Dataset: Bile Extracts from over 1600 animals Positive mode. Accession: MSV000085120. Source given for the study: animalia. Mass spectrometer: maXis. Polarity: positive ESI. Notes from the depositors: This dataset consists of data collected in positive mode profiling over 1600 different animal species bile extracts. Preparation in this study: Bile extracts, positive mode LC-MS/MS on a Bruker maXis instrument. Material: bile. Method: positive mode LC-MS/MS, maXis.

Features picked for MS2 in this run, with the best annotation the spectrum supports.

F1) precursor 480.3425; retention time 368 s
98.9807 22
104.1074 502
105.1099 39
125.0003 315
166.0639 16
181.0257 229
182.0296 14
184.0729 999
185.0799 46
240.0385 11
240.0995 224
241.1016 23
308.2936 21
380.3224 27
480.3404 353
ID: Composition C24H51NO6P+; not identified further. Class: Glycerophospholipids.
Fragment ions: 480.3404 C24H51NO6P+ precursor | 184.0729 C5H15NO4P+ | 181.0257 C5H10O5P+ | 125.0003 C2H6O4P+ | 104.1074 C5H14NO+

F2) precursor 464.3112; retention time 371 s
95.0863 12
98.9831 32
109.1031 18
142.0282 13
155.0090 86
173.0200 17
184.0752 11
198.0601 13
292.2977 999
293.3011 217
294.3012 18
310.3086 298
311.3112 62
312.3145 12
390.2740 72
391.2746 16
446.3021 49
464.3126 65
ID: C23H47NO6P+; most likely C23H46NO6P as [M+H]+. No structure assigned. Class: Glycerophospholipids.
Fragment ions: 464.3126 C23H47NO6P+ precursor | 446.3021 C23H45NO5P+ (H2O lost) | 390.2740 C20H41NO4P+ (C3H6O2 lost) | 310.3086 C20H40NO+ | 292.2977 C20H38N+ | 155.0090 C3H8O5P+
Candidates for C23H46NO6P [M+H]+, with the chance of each: 14% CCCCCC=CCC=CCCCCCCCCNCCOP(=O)(O)OCC(O)CO (in silico) | 86% something else

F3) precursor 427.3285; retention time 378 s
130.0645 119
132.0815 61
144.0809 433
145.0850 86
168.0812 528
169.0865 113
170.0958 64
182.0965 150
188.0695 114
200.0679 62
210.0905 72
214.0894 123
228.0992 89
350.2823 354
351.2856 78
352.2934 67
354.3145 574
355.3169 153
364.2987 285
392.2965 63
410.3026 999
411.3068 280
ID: C27H43N2O2+; most likely C27H42N2O2 as [M+H]+. No structure assigned.
Fragment ions: 410.3026 C27H40NO2+ (NH3 lost) | 392.2965 C27H38NO+ (H2O + NH3 lost) | 364.2987 C26H38N+ (CH5NO2 lost) | 354.3145 C25H40N+ (C2H3NO2 lost) | 350.2823 C25H36N+ (C2H7NO2 lost) | 228.0992 C14H14NO2+ | 210.0905 C14H12NO+ | 188.0695 C11H10NO2+ | 182.0965 C13H12N+ | 170.0958 C12H12N+ | 168.0812 C12H10N+ | 144.0809 C10H10N+ | 132.0815 C9H10N+ | 130.0645 C9H8N+
Candidates for C27H42N2O2 [M+H]+, with the chance of each: 21% CCCCCCCCCCCCCCCC1NC(C(=O)O)Cc2c1[nH]c1ccccc21 (in silico) | 79% something else

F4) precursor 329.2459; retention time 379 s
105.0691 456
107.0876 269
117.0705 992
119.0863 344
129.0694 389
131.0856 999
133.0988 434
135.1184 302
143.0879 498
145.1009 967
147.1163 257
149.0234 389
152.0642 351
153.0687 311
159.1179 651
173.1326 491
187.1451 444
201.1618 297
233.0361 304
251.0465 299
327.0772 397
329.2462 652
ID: Composition C22H33O2+; not identified further.
Fragment ions: 329.2462 C22H33O2+ precursor | 201.1618 C15H21+ | 173.1326 C13H17+ | 159.1179 C12H15+ | 153.0687 C12H9+ | 147.1163 C11H15+ | 145.1009 C11H13+ | 131.0856 C10H11+ | 129.0694 C10H9+ | 119.0863 C9H11+ | 117.0705 C9H9+ | 105.0691 C8H9+

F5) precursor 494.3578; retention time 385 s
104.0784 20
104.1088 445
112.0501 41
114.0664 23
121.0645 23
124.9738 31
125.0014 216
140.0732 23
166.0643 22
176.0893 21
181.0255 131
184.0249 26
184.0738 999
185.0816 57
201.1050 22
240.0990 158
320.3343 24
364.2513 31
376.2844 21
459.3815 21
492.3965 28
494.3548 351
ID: C25H53NO6P+; most likely C25H52NO6P as [M+H]+. No structure assigned.
Fragment ions: 494.3548 C25H53NO6P+ precursor | 181.0255 C5H10O5P+

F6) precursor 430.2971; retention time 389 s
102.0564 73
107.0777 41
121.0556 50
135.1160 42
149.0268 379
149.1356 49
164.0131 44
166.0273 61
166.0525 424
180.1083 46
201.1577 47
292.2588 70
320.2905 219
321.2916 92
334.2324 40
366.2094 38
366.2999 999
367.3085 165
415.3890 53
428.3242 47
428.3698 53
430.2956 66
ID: C23H44NO4S+; most likely C23H43NO4S as [M+H]+. No structure assigned. Class: Carboxylic acids and derivatives.
Fragment ions: 430.2956 C23H44NO4S+ precursor | 366.2999 C22H40NO3+ (CH4OS lost) | 166.0525 C5H12NO3S+ | 149.0268 C5H9O3S+ | 135.1160 C10H15+

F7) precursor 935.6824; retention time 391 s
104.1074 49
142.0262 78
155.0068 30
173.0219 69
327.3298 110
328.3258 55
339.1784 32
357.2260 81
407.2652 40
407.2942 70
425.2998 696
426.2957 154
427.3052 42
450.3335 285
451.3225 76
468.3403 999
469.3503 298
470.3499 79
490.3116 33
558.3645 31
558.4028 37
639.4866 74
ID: Composition C46H101N2O12P2+; not identified further. Class: Glycerophospholipids.
Fragment ions: 639.4866 C34H73O6P2+ | 142.0262 C2H9NO4P+ | 104.1074 C5H14NO+

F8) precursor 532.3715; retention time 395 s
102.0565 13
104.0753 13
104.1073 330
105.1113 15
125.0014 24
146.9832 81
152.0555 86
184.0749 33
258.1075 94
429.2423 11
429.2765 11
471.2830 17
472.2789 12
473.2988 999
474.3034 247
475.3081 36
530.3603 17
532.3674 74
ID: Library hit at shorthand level: LPC O-18:0 | C26H56NO6P | [M+Na]+.
Fragment ions: 532.3674 C26H56NNaO6P+ precursor | 473.2988 C23H47NaO6P+ (C3H9N lost) | 146.9832 C4H4O4P+ | 104.1073 C5H14NO+

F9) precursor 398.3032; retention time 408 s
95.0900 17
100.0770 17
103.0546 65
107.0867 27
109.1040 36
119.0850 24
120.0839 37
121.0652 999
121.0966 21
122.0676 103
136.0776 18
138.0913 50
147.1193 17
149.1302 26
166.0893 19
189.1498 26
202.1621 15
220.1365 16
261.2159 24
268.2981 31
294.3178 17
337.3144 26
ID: Composition C26H40NO2+; not identified further.
Fragment ions: 138.0913 C8H12NO+ | 121.0652 C8H9O+ | 103.0546 C8H7+

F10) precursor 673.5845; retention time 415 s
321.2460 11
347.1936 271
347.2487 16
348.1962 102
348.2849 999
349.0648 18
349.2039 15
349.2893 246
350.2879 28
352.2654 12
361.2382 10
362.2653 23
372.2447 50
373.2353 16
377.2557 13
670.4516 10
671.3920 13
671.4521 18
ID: Composition C40H78N2NaO4+; not identified further.
Fragment ions: 348.2849 C20H39NNaO2+

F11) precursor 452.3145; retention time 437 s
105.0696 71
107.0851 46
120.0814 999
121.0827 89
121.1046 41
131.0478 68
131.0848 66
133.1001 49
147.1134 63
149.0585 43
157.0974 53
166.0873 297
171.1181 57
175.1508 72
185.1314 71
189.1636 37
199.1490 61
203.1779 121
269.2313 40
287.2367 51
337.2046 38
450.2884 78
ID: C29H41NO3, [M+H]+: FA 20:4 amide of phenylalanine or an isomer (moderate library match). Double-bond position and branching are not determined.
Fragment ions: 287.2367 C20H31O+ | 203.1779 C15H23+ | 199.1490 C15H19+ | 189.1636 C14H21+ | 185.1314 C14H17+ | 171.1181 C13H15+ | 166.0873 C9H12NO2+ | 149.0585 C9H9O2+ | 133.1001 C10H13+ | 131.0848 C10H11+ | 131.0478 C9H7O+ | 120.0814 C8H10N+ | 107.0851 C8H11+ | 105.0696 C8H9+

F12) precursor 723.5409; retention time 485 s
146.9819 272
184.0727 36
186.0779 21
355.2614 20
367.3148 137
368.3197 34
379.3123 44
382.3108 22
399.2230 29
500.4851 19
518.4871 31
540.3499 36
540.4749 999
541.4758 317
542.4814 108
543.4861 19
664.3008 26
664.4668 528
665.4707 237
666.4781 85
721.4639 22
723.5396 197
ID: C39H77N2NaO6P+; most likely C39H77N2O6P as [M+Na]+. No structure assigned.
Fragment ions: 723.5396 C39H77N2NaO6P+ precursor | 666.4781 C36H70NNaO6P+ (C3H7N lost) | 664.4668 C36H68NNaO6P+ (C3H9N lost) | 146.9819 C2H5NaO4P+

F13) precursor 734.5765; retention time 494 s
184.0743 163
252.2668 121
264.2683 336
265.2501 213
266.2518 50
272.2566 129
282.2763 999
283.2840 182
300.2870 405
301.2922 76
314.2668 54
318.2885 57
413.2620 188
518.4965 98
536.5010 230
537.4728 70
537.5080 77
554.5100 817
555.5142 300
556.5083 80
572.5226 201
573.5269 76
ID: C40H80NO10+; most likely C40H79NO10 as [M+H]+. No structure assigned. Class: Sphingolipids.
Fragment ions: 572.5226 C34H70NO5+ | 556.5083 C37H66NO2+ | 554.5100 C34H68NO4+ | 536.5010 C34H66NO3+ | 314.2668 C18H36NO3+ | 300.2870 C18H38NO2+ | 282.2763 C18H36NO+ | 272.2566 C16H34NO2+ | 265.2501 C18H33O+ | 264.2683 C18H34N+ | 252.2668 C17H34N+ | 184.0743 C12H10NO+

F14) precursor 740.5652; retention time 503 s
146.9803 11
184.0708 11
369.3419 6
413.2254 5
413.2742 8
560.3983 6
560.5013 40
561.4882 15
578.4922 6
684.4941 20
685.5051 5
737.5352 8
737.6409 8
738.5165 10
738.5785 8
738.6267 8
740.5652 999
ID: [M+Na]+ of HexCer 34:0;O3, C40H79NO9. This ion alone may not settle the call.
Fragment ions: 740.5652 C40H79NNaO9+ precursor | 684.4941 C36H71NNaO9+ (C4H8 lost) | 561.4882 C34H66NaO4+ | 560.5013 C34H67NNaO3+ | 413.2742 C19H41O9+

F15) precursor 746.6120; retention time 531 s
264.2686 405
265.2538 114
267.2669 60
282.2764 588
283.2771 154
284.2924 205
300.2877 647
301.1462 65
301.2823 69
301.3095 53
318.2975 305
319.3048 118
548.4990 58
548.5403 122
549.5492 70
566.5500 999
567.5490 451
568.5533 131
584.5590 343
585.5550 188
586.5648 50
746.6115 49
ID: C42H84NO9+; most likely C42H83NO9 as [M+H]+. No structure assigned. Class: Fatty Acyls.
Fragment ions: 746.6115 C42H84NO9+ precursor | 585.5550 C40H73O2+ | 584.5590 C36H74NO4+ | 567.5490 C40H71O+ | 566.5500 C36H72NO3+ | 548.5403 C36H70NO2+ | 318.2975 C18H40NO3+ | 301.3095 C19H41O2+ | 301.1462 C11H25O9+ | 300.2877 C18H38NO2+ | 284.2924 C18H38NO+ | 282.2764 C18H36NO+ | 267.2669 C18H35O+ | 265.2538 C18H33O+ | 264.2686 C18H34N+

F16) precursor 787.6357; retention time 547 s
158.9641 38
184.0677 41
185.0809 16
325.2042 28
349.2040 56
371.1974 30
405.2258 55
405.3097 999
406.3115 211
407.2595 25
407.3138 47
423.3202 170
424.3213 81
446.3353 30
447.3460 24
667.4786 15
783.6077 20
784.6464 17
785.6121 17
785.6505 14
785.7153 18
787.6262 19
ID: Composition C54H84NaO2+; not identified further. Class: Steroids and steroid derivatives.
Fragment ions: 787.6262 C54H84NaO2+ precursor | 423.3202 C27H44NaO2+ | 405.3097 C27H42NaO+

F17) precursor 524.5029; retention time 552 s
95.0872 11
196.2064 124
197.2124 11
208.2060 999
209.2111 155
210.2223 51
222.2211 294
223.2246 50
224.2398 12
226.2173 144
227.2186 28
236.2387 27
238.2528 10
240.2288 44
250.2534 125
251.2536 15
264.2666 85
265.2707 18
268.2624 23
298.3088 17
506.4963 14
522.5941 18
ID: C33H66NO3+; most likely C33H65NO3 as [M+H]+. No structure assigned. Class: Sphingolipids.
Fragment ions: 264.2666 C18H34N+ | 250.2534 C17H32N+ | 226.2173 C14H28NO+ | 222.2211 C15H28N+ | 210.2223 C14H28N+ | 208.2060 C14H26N+ | 196.2064 C13H26N+

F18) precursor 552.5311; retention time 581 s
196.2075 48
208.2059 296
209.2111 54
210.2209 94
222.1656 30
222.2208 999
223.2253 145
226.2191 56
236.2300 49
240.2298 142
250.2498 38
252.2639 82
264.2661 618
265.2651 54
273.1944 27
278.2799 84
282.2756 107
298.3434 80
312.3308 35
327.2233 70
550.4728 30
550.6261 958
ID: Fragments are those of a ceramide. Mass fits Cer 35:1;O2, C35H69NO3, as [M+H]+. Only the total of carbons and double bonds is known.
Fragment ions: 298.3434 C20H44N+ | 264.2661 C18H34N+ | 240.2298 C15H30NO+ | 222.2208 C15H28N+ | 210.2209 C14H28N+ | 208.2059 C14H26N+

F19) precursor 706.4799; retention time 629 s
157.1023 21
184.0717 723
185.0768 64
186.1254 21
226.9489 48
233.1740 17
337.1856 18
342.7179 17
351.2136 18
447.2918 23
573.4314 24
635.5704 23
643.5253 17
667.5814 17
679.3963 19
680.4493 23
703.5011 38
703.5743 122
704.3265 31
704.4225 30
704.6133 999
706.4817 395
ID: Level 3: PC O-32:7 | C40H68NO7P | [M+H]+.
Fragment ions: 706.4817 C40H69NO7P+ precursor | 184.0717 C5H15NO4P+
